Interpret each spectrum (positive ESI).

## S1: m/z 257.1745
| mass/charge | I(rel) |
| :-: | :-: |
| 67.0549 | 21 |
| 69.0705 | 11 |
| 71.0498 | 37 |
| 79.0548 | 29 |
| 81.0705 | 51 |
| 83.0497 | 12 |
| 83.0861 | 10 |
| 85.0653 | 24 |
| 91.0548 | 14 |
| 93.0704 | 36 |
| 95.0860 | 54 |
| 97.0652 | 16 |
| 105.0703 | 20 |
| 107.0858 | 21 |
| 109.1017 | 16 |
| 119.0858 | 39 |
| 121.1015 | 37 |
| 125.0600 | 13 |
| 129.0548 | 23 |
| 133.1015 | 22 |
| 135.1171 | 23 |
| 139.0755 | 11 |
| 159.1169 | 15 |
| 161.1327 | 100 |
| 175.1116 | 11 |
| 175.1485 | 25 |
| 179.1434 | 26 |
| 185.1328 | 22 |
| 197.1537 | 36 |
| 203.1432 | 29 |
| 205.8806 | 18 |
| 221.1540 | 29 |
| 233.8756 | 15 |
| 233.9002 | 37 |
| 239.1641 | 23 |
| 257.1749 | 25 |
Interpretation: Composition C14H25O4+; not identified further. Confidence 1.00. Elutes at 10.4 min.
Annotated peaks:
- 67.0549: C5H7+
- 69.0705: C5H9+
- 71.0498: C4H7O+
- 79.0548: C6H7+
- 81.0705: C6H9+
- 83.0497: C5H7O+
- 83.0861: C6H11+
- 85.0653: C5H9O+
- 91.0548: C7H7+
- 93.0704: C7H9+
- 95.0860: C7H11+
- 97.0652: C6H9O+
- 105.0703: C8H9+
- 107.0858: C8H11+
- 109.1017: C8H13+
- 119.0858: C9H11+
- 121.1015: C9H13+
- 125.0600: C7H9O2+
- 129.0548: C6H9O3+
- 133.1015: C10H13+
- 135.1171: C10H15+
- 139.0755: C8H11O2+
- 159.1169: C12H15+ (C2H10O4 lost)
- 161.1327: C12H17+ (C2H8O4 lost)
- 175.1116: C12H15O+ (C2H10O3 lost)
- 175.1485: C13H19+ (CH6O4 lost)
- 179.1434: C12H19O+ (C2H6O3 lost)
- 185.1328: C14H17+ (H8O4 lost)
- 197.1537: C12H21O2+ (C2H4O2 lost)
- 203.1432: C14H19O+ (3 H2O lost)
- 221.1540: C14H21O2+ (2 H2O lost)
- 239.1641: C14H23O3+ (H2O lost)
- 257.1749: precursor

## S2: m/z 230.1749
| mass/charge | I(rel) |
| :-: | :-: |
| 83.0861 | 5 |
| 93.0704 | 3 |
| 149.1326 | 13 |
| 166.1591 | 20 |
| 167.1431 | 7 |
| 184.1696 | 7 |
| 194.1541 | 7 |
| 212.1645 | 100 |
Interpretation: C12H24NO3+; most likely C12H23NO3 as [M+H]+. No structure assigned. Confidence 0.98. Elutes at 10.4 min.
Annotated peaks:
- 83.0861: C6H11+
- 149.1326: C11H17+ (CH7NO3 lost)
- 166.1591: C11H20N+ (CH2O2 + H2O lost)
- 167.1431: C11H19O+ (CH5NO2 lost)
- 184.1696: C11H22NO+ (CH2O2 lost)
- 194.1541: C12H20NO+ (2 H2O lost)
- 212.1645: C12H22NO2+ (H2O lost)
Structure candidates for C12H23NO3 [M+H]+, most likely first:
- 12-amino-12-oxododecanoic acid, NC(=O)CCCCCCCCCCC(=O)O (in silico), p=21%
- other, p=79%

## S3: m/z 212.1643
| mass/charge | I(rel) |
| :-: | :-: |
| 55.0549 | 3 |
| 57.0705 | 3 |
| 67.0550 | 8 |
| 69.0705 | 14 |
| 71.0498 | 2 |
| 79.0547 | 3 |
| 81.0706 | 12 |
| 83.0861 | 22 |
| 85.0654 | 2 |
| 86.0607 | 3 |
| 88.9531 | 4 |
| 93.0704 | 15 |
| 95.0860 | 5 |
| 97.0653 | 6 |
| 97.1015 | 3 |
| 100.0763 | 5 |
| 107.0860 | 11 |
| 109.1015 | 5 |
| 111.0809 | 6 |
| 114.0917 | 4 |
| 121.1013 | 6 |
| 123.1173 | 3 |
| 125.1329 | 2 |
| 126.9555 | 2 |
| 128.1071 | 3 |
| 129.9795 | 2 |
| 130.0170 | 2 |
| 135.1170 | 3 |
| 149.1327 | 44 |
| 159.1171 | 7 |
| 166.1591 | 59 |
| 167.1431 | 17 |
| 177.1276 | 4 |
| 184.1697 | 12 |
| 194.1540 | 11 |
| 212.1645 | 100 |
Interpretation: Composition C12H22NO2+; not identified further. Confidence 1.00. Elutes at 10.4 min.
Annotated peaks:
- 55.0549: C4H7+
- 57.0705: C4H9+
- 67.0550: C5H7+
- 69.0705: C5H9+
- 79.0547: C6H7+
- 81.0706: C6H9+
- 83.0861: C6H11+
- 86.0607: C4H8NO+
- 93.0704: C7H9+
- 95.0860: C7H11+
- 97.0653: C6H9O+
- 97.1015: C7H13+
- 100.0763: C5H10NO+
- 107.0860: C8H11+
- 109.1015: C8H13+
- 111.0809: C7H11O+
- 114.0917: C6H12NO+ (C6H10O lost)
- 121.1013: C9H13+ (C3H9NO2 lost)
- 123.1173: C9H15+ (C3H7NO2 lost)
- 128.1071: C7H14NO+ (C5H8O lost)
- 135.1170: C10H15+ (C2H7NO2 lost)
- 149.1327: C11H17+ (CH5NO2 lost)
- 159.1171: C12H15+ (2 H2O + NH3 lost)
- 166.1591: C11H20N+ (CH2O2 lost)
- 167.1431: C11H19O+ (CH3NO lost)
- 177.1276: C12H17O+ (H2O + NH3 lost)
- 184.1697: C11H22NO+ (CO lost)
- 194.1540: C12H20NO+ (H2O lost)
- 212.1645: precursor

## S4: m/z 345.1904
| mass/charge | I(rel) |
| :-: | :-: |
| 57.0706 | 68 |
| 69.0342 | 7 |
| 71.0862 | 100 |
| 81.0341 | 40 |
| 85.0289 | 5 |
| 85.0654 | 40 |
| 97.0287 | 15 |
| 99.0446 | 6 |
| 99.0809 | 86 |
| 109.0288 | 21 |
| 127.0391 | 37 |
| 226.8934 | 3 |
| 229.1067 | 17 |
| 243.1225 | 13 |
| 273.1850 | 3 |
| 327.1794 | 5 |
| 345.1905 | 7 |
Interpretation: Composition C17H29O7+; not identified further. Confidence 0.96. Elutes at 10.5 min.
Annotated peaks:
- 57.0706: C4H9+
- 69.0342: C4H5O+
- 71.0862: C5H11+
- 81.0341: C5H5O+
- 85.0289: C4H5O2+
- 85.0654: C5H9O+
- 97.0287: C5H5O2+
- 99.0446: C5H7O2+
- 99.0809: C6H11O+
- 109.0288: C6H5O2+
- 127.0391: C6H7O3+
- 243.1225: C12H19O5+
- 345.1905: precursor

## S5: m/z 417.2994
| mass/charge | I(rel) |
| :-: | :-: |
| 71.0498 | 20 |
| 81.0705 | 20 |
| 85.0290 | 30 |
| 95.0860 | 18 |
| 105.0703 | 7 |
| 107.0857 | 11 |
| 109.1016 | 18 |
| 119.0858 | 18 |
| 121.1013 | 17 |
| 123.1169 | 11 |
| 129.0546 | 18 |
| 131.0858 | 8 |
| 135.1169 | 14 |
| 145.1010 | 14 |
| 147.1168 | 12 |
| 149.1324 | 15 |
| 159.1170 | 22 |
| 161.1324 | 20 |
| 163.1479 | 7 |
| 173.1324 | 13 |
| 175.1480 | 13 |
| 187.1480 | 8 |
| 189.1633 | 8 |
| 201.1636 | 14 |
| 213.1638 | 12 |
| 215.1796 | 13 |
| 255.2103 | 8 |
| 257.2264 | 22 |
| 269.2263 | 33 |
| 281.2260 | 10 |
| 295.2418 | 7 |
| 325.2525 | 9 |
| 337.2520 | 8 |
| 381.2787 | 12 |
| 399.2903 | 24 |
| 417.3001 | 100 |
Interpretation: Composition C26H41O4+; not identified further. Confidence 0.99. Elutes at 10.5 min.
Annotated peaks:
- 71.0498: C4H7O+
- 81.0705: C6H9+
- 85.0290: C4H5O2+
- 95.0860: C7H11+
- 105.0703: C8H9+
- 107.0857: C8H11+
- 109.1016: C8H13+
- 119.0858: C9H11+
- 121.1013: C9H13+
- 123.1169: C9H15+
- 129.0546: C6H9O3+
- 131.0858: C10H11+
- 135.1169: C10H15+
- 145.1010: C11H13+
- 147.1168: C11H15+
- 149.1324: C11H17+
- 159.1170: C12H15+
- 161.1324: C12H17+
- 163.1479: C12H19+
- 173.1324: C13H17+
- 175.1480: C13H19+
- 187.1480: C14H19+
- 201.1636: C15H21+
- 213.1638: C16H21+
- 215.1796: C16H23+
- 257.2264: C19H29+
- 269.2263: C20H29+
- 325.2525: C23H33O+ (C3H8O3 lost)
- 381.2787: C26H37O2+ (2 H2O lost)
- 399.2903: C26H39O3+ (H2O lost)
- 417.3001: precursor

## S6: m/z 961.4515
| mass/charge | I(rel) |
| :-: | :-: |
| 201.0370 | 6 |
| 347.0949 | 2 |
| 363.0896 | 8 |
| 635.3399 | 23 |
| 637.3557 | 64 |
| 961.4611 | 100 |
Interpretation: Unknown. Elutes at 10.5 min.

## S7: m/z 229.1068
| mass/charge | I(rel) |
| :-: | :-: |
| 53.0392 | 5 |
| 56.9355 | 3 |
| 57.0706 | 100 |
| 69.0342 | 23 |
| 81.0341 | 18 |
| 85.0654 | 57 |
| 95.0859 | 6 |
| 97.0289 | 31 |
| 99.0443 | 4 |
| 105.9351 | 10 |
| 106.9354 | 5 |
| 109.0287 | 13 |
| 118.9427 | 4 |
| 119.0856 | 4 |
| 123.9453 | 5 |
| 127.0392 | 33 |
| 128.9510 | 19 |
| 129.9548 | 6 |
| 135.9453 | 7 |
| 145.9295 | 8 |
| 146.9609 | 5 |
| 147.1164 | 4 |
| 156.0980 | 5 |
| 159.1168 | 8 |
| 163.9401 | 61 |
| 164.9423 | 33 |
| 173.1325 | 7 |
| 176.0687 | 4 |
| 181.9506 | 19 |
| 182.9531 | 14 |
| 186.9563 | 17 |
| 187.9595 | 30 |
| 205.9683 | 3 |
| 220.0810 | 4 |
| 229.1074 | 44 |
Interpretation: Composition C11H17O5+; not identified further. Confidence 0.99. Elutes at 10.5 min.
Annotated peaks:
- 53.0392: C4H5+
- 57.0706: C4H9+
- 69.0342: C4H5O+
- 81.0341: C5H5O+
- 85.0654: C5H9O+
- 95.0859: C7H11+
- 97.0289: C5H5O2+
- 109.0287: C6H5O2+
- 119.0856: C9H11+
- 127.0392: C6H7O3+
- 229.1074: precursor
Structure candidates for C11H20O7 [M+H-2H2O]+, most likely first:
- CC(C)CC(=O)OC1C(O)C(O)C(O)C(O)C1O (in silico), p=8%
- CCC(C)C(=O)OC1C(O)C(O)C(O)C(O)C1O (in silico), p=3%
- other, p=89%

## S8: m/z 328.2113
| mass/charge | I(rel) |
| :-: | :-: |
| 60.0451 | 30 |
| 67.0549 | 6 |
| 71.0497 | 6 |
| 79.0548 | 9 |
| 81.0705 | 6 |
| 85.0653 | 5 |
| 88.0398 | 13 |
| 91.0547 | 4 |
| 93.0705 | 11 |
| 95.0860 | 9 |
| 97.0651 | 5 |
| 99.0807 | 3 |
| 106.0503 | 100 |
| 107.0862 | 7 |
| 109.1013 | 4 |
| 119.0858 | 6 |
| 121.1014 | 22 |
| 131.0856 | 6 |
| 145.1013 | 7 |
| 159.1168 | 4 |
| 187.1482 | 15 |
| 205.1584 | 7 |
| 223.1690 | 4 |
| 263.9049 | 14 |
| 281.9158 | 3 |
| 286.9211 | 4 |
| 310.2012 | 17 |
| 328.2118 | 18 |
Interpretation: Level 3: related to the [M+H]+ ion of 3-hydroxytetradecanoyl serine, CCCCCCCCCCCC(O)CC(=O)NC(CO)C(=O)O, with -H4 (-4.0313 Da). (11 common, 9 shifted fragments) That gives C17H29NO5 ([M+H]+). Treat the relationship as a lead only. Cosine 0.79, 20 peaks. Elutes at 10.6 min.
Annotated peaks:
- 60.0451: C2H6NO+
- 67.0549: C5H7+
- 79.0548: C6H7+
- 81.0705: C6H9+
- 88.0398: C3H6NO2+
- 91.0547: C7H7+
- 93.0705: C7H9+
- 95.0860: C7H11+
- 97.0651: C6H9O+
- 106.0503: C3H8NO3+
- 107.0862: C8H11+
- 109.1013: C8H13+
- 119.0858: C9H11+
- 121.1014: C9H13+
- 131.0856: C10H11+
- 159.1168: C12H15+
- 187.1482: C14H19+
- 205.1584: C14H21O+
- 310.2012: C17H28NO4+ (H2O lost)
- 328.2118: precursor

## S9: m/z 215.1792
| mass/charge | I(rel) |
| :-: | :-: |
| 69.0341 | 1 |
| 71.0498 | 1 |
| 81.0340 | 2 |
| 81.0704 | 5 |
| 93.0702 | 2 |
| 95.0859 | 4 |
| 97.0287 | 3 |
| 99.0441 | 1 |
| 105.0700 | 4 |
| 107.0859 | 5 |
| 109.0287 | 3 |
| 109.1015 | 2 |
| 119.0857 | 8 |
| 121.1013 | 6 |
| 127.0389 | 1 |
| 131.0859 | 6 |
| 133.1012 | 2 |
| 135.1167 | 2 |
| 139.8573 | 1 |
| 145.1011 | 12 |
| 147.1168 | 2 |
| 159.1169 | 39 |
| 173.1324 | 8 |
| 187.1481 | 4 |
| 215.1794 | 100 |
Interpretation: Composition C16H23+; not identified further. Confidence 1.00. Elutes at 10.6 min.
Annotated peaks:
- 81.0704: C6H9+
- 93.0702: C7H9+
- 95.0859: C7H11+
- 105.0700: C8H9+
- 107.0859: C8H11+
- 109.1015: C8H13+
- 119.0857: C9H11+ (C7H12 lost)
- 121.1013: C9H13+ (C7H10 lost)
- 131.0859: C10H11+ (C6H12 lost)
- 133.1012: C10H13+ (C6H10 lost)
- 135.1167: C10H15+ (C6H8 lost)
- 145.1011: C11H13+ (C5H10 lost)
- 147.1168: C11H15+ (C5H8 lost)
- 159.1169: C12H15+ (C4H8 lost)
- 173.1324: C13H17+ (C3H6 lost)
- 187.1481: C14H19+ (C2H4 lost)
- 215.1794: precursor

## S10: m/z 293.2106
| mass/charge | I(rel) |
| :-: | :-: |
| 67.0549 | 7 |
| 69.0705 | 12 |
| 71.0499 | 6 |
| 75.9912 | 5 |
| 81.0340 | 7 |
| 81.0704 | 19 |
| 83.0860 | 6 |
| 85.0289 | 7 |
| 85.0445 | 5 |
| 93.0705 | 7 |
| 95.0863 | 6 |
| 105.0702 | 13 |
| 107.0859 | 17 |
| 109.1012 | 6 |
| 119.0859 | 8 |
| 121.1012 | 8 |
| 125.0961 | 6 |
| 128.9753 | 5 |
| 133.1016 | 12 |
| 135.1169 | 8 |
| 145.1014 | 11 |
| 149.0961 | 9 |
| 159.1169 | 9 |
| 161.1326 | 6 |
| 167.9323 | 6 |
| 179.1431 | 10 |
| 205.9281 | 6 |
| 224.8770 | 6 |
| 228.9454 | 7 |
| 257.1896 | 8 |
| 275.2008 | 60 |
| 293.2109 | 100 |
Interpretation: Composition C18H29O3+; not identified further. Confidence 1.00. Elutes at 10.6 min.
Annotated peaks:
- 67.0549: C5H7+
- 69.0705: C5H9+
- 71.0499: C4H7O+
- 81.0340: C5H5O+
- 81.0704: C6H9+
- 83.0860: C6H11+
- 85.0289: C4H5O2+
- 93.0705: C7H9+
- 95.0863: C7H11+
- 105.0702: C8H9+
- 107.0859: C8H11+
- 109.1012: C8H13+
- 119.0859: C9H11+
- 121.1012: C9H13+
- 125.0961: C8H13O+
- 133.1016: C10H13+
- 135.1169: C10H15+
- 145.1014: C11H13+
- 149.0961: C10H13O+
- 159.1169: C12H15+
- 161.1326: C12H17+
- 179.1431: C12H19O+
- 275.2008: C18H27O2+ (H2O lost)
- 293.2109: precursor

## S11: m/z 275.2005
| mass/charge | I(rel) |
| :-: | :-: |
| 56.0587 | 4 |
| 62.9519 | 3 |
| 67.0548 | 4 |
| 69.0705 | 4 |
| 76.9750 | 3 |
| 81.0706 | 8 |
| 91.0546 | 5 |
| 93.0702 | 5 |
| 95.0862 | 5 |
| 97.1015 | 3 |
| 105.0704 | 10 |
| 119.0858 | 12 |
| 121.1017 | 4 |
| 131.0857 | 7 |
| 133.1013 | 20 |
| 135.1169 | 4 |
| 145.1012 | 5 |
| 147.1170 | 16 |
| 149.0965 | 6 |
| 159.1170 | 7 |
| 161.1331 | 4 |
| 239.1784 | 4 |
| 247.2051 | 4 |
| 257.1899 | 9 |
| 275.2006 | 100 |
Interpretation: Composition C18H27O2+; not identified further. Confidence 1.00. Elutes at 10.7 min.
Annotated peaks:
- 67.0548: C5H7+
- 69.0705: C5H9+
- 81.0706: C6H9+
- 91.0546: C7H7+
- 93.0702: C7H9+
- 95.0862: C7H11+
- 97.1015: C7H13+
- 105.0704: C8H9+
- 119.0858: C9H11+
- 121.1017: C9H13+
- 131.0857: C10H11+
- 133.1013: C10H13+
- 135.1169: C10H15+
- 145.1012: C11H13+
- 147.1170: C11H15+
- 149.0965: C10H13O+
- 159.1170: C12H15+
- 161.1331: C12H17+
- 257.1899: C18H25O+ (H2O lost)
- 275.2006: precursor

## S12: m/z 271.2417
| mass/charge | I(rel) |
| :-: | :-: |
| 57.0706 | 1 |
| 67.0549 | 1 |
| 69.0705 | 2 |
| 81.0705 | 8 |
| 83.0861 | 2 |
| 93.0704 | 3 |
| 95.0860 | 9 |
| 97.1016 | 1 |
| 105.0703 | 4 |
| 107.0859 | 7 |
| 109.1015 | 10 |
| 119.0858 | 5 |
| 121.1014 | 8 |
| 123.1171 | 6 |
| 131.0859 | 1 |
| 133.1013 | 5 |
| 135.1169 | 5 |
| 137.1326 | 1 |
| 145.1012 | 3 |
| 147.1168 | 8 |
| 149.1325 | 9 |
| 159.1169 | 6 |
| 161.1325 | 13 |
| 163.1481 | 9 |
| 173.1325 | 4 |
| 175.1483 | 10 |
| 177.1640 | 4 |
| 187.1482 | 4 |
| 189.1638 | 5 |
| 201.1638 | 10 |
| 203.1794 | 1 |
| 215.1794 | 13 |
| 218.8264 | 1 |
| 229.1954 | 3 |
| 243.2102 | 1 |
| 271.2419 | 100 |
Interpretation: Composition C20H31+; not identified further. Confidence 1.00. Elutes at 10.8 min.
Annotated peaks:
- 57.0706: C4H9+
- 67.0549: C5H7+
- 69.0705: C5H9+
- 81.0705: C6H9+
- 83.0861: C6H11+
- 93.0704: C7H9+
- 95.0860: C7H11+
- 97.1016: C7H13+
- 105.0703: C8H9+
- 107.0859: C8H11+
- 109.1015: C8H13+
- 119.0858: C9H11+
- 121.1014: C9H13+
- 123.1171: C9H15+
- 131.0859: C10H11+
- 133.1013: C10H13+
- 135.1169: C10H15+
- 137.1326: C10H17+
- 145.1012: C11H13+
- 147.1168: C11H15+
- 149.1325: C11H17+
- 159.1169: C12H15+
- 161.1325: C12H17+
- 163.1481: C12H19+
- 173.1325: C13H17+ (C7H14 lost)
- 175.1483: C13H19+ (C7H12 lost)
- 177.1640: C13H21+ (C7H10 lost)
- 187.1482: C14H19+ (C6H12 lost)
- 189.1638: C14H21+ (C6H10 lost)
- 201.1638: C15H21+ (C5H10 lost)
- 203.1794: C15H23+ (C5H8 lost)
- 215.1794: C16H23+ (C4H8 lost)
- 229.1954: C17H25+ (C3H6 lost)
- 271.2419: precursor

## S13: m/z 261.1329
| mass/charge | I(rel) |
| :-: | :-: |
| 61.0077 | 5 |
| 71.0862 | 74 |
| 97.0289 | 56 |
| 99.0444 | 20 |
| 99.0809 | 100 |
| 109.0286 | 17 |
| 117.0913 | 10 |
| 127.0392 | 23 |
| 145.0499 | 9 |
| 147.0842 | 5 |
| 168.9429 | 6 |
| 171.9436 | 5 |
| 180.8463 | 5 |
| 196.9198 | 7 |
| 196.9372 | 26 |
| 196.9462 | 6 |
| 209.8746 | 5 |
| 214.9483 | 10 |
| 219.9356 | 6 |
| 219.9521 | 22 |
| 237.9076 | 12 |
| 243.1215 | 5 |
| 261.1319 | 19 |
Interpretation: Composition C12H21O6+; not identified further. Confidence 1.00. Elutes at 10.9 min.
Annotated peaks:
- 71.0862: C5H11+
- 97.0289: C5H5O2+
- 99.0444: C5H7O2+
- 99.0809: C6H11O+
- 109.0286: C6H5O2+
- 117.0913: C6H13O2+
- 127.0392: C6H7O3+
- 145.0499: C6H9O4+
- 261.1319: precursor

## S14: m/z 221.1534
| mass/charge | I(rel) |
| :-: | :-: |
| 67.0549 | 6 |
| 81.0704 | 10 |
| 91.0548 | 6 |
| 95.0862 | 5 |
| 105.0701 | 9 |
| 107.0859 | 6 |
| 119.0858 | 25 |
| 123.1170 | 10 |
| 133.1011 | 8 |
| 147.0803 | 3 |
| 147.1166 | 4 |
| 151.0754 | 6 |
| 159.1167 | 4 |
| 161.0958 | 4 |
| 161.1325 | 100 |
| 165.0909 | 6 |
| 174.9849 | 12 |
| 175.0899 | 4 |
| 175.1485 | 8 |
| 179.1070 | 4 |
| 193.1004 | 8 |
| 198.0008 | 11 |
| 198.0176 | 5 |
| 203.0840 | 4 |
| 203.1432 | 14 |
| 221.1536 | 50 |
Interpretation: Composition C14H21O2+; not identified further. Confidence 0.99. Elutes at 10.9 min.
Annotated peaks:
- 67.0549: C5H7+
- 81.0704: C6H9+
- 91.0548: C7H7+
- 95.0862: C7H11+
- 105.0701: C8H9+
- 107.0859: C8H11+
- 119.0858: C9H11+
- 123.1170: C9H15+ (C5H6O2 lost)
- 133.1011: C10H13+ (C4H8O2 lost)
- 147.1166: C11H15+ (C3H6O2 lost)
- 151.0754: C9H11O2+ (C5H10 lost)
- 159.1167: C12H15+ (C2H6O2 lost)
- 161.1325: C12H17+ (C2H4O2 lost)
- 165.0909: C10H13O2+ (C4H8 lost)
- 175.1485: C13H19+ (CH2O2 lost)
- 203.1432: C14H19O+ (H2O lost)
- 221.1536: precursor

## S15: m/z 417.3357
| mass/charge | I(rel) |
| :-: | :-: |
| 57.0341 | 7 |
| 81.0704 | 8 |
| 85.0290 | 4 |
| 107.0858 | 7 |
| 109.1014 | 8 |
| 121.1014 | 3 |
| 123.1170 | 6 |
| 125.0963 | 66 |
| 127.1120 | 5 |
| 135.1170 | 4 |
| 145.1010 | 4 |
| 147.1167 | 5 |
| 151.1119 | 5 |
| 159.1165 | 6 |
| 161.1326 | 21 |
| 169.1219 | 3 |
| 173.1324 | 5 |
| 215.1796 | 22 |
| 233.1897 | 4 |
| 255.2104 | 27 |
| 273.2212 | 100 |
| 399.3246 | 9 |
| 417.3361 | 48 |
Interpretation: C27H45O3+; most likely C27H44O3 as [M+H]+. No structure assigned. Confidence 0.73. Elutes at 11.0 min.
Annotated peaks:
- 57.0341: C3H5O+
- 81.0704: C6H9+
- 85.0290: C4H5O2+
- 107.0858: C8H11+
- 109.1014: C8H13+
- 123.1170: C9H15+
- 125.0963: C8H13O+
- 127.1120: C8H15O+
- 145.1010: C11H13+
- 147.1167: C11H15+
- 151.1119: C10H15O+
- 159.1165: C12H15+
- 161.1326: C12H17+
- 173.1324: C13H17+
- 215.1796: C16H23+
- 273.2212: C19H29O+
- 417.3361: precursor

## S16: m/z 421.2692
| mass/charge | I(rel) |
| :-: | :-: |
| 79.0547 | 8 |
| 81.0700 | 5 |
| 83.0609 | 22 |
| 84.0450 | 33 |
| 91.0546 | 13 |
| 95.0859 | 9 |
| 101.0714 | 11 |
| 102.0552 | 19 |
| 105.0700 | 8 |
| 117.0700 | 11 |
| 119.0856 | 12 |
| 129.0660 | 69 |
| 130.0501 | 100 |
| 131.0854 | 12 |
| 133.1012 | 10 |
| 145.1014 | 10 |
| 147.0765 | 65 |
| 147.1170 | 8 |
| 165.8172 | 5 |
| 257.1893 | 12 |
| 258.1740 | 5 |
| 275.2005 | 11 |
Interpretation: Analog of FA 18:3 amide of glutamine; mass difference +13.9793, +O -H2. (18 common, 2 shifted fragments) Formula C23H36N2O5, [M+H]+. Probably CH2 oxidized to a carbonyl; the site is not known. The scaffold is a hypothesis. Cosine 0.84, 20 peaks. Elutes at 11.0 min.
Annotated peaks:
- 79.0547: C6H7+
- 81.0700: C6H9+
- 83.0609: C4H7N2+
- 84.0450: C4H6NO+
- 91.0546: C7H7+
- 95.0859: C7H11+
- 101.0714: C4H9N2O+
- 102.0552: C4H8NO2+
- 105.0700: C8H9+
- 117.0700: C9H9+
- 119.0856: C9H11+
- 129.0660: C5H9N2O2+
- 130.0501: C5H8NO3+
- 131.0854: C10H11+
- 133.1012: C10H13+
- 145.1014: C11H13+
- 147.0765: C5H11N2O3+
- 147.1170: C11H15+
- 275.2005: C18H27O2+

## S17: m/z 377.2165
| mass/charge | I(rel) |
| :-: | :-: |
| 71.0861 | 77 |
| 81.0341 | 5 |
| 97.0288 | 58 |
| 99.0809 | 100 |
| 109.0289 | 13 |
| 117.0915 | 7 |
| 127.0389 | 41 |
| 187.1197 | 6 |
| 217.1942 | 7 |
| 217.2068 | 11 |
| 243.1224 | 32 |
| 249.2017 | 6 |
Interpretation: C18H33O8+; most likely C18H32O8 as [M+H]+. No structure assigned. Confidence 0.96. Elutes at 11.0 min.
Annotated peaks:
- 71.0861: C5H11+
- 81.0341: C5H5O+
- 97.0288: C5H5O2+
- 99.0809: C6H11O+
- 109.0289: C6H5O2+
- 117.0915: C6H13O2+
- 127.0389: C6H7O3+
Structure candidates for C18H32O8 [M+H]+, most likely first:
- 2,3-di-0-hexanoyl-alpha-glucopyranose, CCCCCC(=O)OC1C(O)OC(CO)C(O)C1OC(=O)CCCCC, p=22%
- (2-hexanoyloxy-3,4,5,6-tetrahydroxycyclohexyl) hexanoate, CCCCCC(=O)OC1C(O)C(O)C(O)C(O)C1OC(=O)CCCCC, p=11%
- CCC(CC)C(=O)OCC1OC(O)C(O)C(OC(=O)C(CC)CC)C1O, p=6%
- CCCCCC(=O)OCC1OC(OC(=O)CCCCC)C(O)C(O)C1O (in silico), p=3%
- other, p=58%

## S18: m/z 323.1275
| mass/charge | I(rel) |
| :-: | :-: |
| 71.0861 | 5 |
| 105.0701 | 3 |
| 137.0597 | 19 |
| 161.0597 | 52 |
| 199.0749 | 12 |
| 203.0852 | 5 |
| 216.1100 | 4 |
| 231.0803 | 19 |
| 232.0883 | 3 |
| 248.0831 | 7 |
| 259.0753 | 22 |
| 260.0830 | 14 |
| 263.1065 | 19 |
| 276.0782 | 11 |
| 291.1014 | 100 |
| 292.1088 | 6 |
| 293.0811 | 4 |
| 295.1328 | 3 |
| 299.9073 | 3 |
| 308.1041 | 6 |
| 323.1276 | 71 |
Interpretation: Composition C20H19O4+; not identified further. Confidence 1.00. Elutes at 11.0 min.
Annotated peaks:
- 71.0861: C5H11+
- 137.0597: C8H9O2+
- 161.0597: C10H9O2+
- 203.0852: C16H11+
- 231.0803: C17H11O+ (C3H8O3 lost)
- 259.0753: C18H11O2+ (C2H8O2 lost)
- 260.0830: C18H12O2+•
- 263.1065: C18H15O2+ (C2H4O2 lost)
- 276.0782: C18H12O3+•
- 291.1014: C19H15O3+ (CH4O lost)
- 323.1276: precursor

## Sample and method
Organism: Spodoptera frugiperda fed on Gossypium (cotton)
Acquired on: Q Exactive
Preparation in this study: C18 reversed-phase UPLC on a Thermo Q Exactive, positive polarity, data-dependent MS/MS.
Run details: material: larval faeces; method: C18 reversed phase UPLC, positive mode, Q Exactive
Project: Massive Cotton pos gutcontent faeces
